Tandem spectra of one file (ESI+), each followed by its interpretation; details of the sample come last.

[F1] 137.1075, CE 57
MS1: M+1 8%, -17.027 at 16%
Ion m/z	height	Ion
137.1075	714	C8H13N2+ precursor
122.0843	43
121.0760	24
109.0764	190	C6H9N2+ (C2H4 lost)
108.0683	27
82.0654	23
81.0453	999	C4H5N2+ (C4H8 lost)
57.0705	448	C4H9+ (C4H4N2 lost)
54.0344	26
What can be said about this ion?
Ion formula C8H13N2+; adduct and structure open. (p = 1.00). RT 1.0 min.
Structure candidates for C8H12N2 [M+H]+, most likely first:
- 2-tert-butylpyrazine, CC(C)(C)c1cnccn1 (0.07)
- 3-tert-butylpyridazine, CC(C)(C)c1cccnn1 (0.05)
- none of these (0.88)

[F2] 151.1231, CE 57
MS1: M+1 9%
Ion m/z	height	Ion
151.1232	999	C9H15N2+ precursor
136.0998	64	C8H12N2+•
135.0920	20	C8H11N2+ (CH4 lost)
123.0919	108	C7H11N2+ (C2H4 lost)
121.0765	6	C7H9N2+ (C2H6 lost)
110.0842	13
109.0761	17	C6H9N2+ (C3H6 lost)
108.0685	5
107.0609	6	C6H7N2+ (C3H8 lost)
95.0731	18
95.0608	61	C5H7N2+ (C4H8 lost)
94.0655	18	C6H8N+ (C3H7N lost)
87.0446	7
82.0653	15	C5H8N+ (C4H7N lost)
81.0452	37	C4H5N2+ (C5H10 lost)
80.0501	7	C5H6N+ (C4H9N lost)
71.0861	17	C5H11+ (C4H4N2 lost)
69.0339	7
57.0705	18	C4H9+ (C5H6N2 lost)
55.0549	6	C4H7+ (C5H8N2 lost)
54.0470	7
Best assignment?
Ion formula C9H15N2+; adduct and structure open. (p = 1.00). RT 1.0 min.
Structure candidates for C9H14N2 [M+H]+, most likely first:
- 2,5-diethyl-3-methylpyrazine, CCc1cnc(CC)c(C)n1 (0.18)
- Diethylmethyl pyrazine, CCc1ncc(C)nc1CC (0.10)
- 3,5-diethyl-2-methylpyrazine, CCc1cnc(C)c(CC)n1 (0.07)
- 2-ethyl-3,5,6-trimethylpyrazine, CCc1nc(C)c(C)nc1C (0.04)
- none of these (0.61)

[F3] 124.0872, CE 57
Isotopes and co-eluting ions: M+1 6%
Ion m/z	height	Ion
124.0871	999	C6H10N3+ precursor
107.0611	30	C6H7N2+ (NH3 lost)
99.0068	5
96.0810	6
96.0448	176
83.0609	156	C4H7N2+ (C2H3N lost)
81.0531	5
80.0500	202	C5H6N+ (CH4N2 lost)
79.0420	12
78.0345	21	C5H4N+ (CH6N2 lost)
66.0343	13	C4H4N+ (C2H6N2 lost)
53.0392	28	C4H5+ (C2H5N3 lost)
Annotation?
Ion formula C6H10N3+; adduct and structure open. (p = 1.00). RT 1.0 min.

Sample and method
Mass spectrometer: Thermo Q Exactive HF hybrid Orbitrap
Preparation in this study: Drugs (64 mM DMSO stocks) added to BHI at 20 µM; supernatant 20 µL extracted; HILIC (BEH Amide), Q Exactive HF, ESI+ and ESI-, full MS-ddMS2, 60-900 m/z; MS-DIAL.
This injection: run type: medium control; material: bacterial growth medium; dose: 20 µM; treatment: Nizatidine; medium: Brain Heart Infusion
Dataset: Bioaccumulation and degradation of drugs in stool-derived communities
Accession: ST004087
